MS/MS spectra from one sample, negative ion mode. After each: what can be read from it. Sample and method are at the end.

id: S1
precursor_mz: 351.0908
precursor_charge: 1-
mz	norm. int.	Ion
351.093	32	C17H19O6S- (precursor)
271.134	100	C17H19O3- (SO3 lost)
189.800	9
133.067	25
121.031	13
119.052	16
107.051	15
91.989	29
80.966	15	HO3S-
79.958	99
Likely formula C17H20O6S ([M-H]-, ion C17H19O6S-). Observed at 2.0 min. CE 53.

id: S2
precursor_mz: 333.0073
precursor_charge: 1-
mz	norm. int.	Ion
333.008	18	C15H9O7S- (precursor)
253.051	100	C15H9O4- (SO3 lost)
224.049	7
223.041	22
208.054	14	C14H8O2-•
195.046	14	C13H7O2-
180.060	9
133.031	13
132.023	28
91.020	30
Likely formula C15H10O7S ([M-H]-, ion C15H9O7S-). Observed at 1.7 min. CE 53.
Candidates for C15H10O7S [M-H]-, with the chance of each: [3-(4-hydroxyphenyl)-4-oxochromen-7-yl] hydrogen sulfate, O=c1c(-c2ccc(O)cc2)coc2cc(OS(=O)(=O)O)ccc12, p=6% | Daidzein 4'-sulfate, O=c1c(-c2ccc(OS(=O)(=O)O)cc2)coc2cc(O)ccc12, p=6% | other, p=88%

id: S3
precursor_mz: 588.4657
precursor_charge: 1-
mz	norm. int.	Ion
588.474	15	C33H66NO5S- (precursor)
350.238	18	C17H36NO4S-
336.222	12	C16H34NO4S-
80.966	19	HO3S-
79.958	100
Likely formula C33H67NO5S ([M-H]-, ion C33H66NO5S-). Likely class: Fatty Acyls. Observed at 1.0 min. CE 53.
Candidates for C33H67NO5S [M-H]-, with the chance of each: 3-hydroxy-2-(pentadecanoylamino)octadecane-1-sulfonic acid, CCCCCCCCCCCCCCCC(O)C(CS(=O)(=O)O)NC(=O)CCCCCCCCCCCCCC, p=7% | 2-(hexadecanoylamino)-3-hydroxyheptadecane-1-sulfonic acid, CCCCCCCCCCCCCCCC(=O)NC(CS(=O)(=O)O)C(O)CCCCCCCCCCCCCC, p=4% | other, p=89%

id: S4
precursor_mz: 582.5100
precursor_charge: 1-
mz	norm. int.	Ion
582.512	100	C35H68NO5- (precursor)
536.505	66	C34H66NO3- (CH2O2 lost)
488.484	3	C33H62NO- (C2H6O4 lost)
280.265	31	C18H34NO-
253.254	3	C17H33O-
237.223	20	C16H29O-
96.961	41
91.992	5
79.958	6
Ion formula C35H68NO5-; adduct and structure open. Likely class: Sphingolipids. Observed at 0.9 min. CE 53.

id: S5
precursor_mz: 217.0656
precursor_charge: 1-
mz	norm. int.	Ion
217.066	8	C8H13N2O3S- (precursor)
183.078	9	C8H11N2O3- (H2S lost)
171.079	15
91.992	8
74.025	100	C2H4NO2-
Likely formula C8H14N2O3S ([M-H]-, ion C8H13N2O3S-). Likely class: Carboxylic acids and derivatives. Observed at 1.6 min. CE 53.
Candidates for C8H14N2O3S [M-H]-, with the chance of each: CC1(C)SCNC1C(=O)NCC(=O)O (in silico), p=15% | other, p=85%

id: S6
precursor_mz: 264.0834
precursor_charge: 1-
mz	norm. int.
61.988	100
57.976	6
Ion formula C8H14N3O7-; adduct and structure open. Observed at 1.9 min. CE 53.

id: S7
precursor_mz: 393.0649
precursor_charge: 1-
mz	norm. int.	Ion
393.066	100	C18H17O8S- (precursor)
313.108	72	C18H17O5- (SO3 lost)
269.118	49	C17H17O3-
123.047	42
122.039	35
121.031	39
119.052	38
107.052	38
93.035	28	C6H5O-
79.958	75
Likely formula C18H18O8S ([M-H]-, ion C18H17O8S-). Likely class: Furanoid lignans. Observed at 1.5 min. CE 53.

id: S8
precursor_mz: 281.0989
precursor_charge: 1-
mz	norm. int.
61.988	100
Ion formula C9H17N2O8-; adduct and structure open. Observed at 1.7 min. CE 53.

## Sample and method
Instrument: Thermo Q Exactive Orbitrap
Preparation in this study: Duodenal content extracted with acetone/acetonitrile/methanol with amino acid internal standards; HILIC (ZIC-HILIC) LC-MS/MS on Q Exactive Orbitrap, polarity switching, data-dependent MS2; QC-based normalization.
Sample metadata: run type: pooled QC; chromatography: HILIC; Merck SeQuant ZIC-HILIC (150 x 2.1 mm, 5 µm); sample source: Quality Control; treatment group: Quality Control; material: Duodenum
Data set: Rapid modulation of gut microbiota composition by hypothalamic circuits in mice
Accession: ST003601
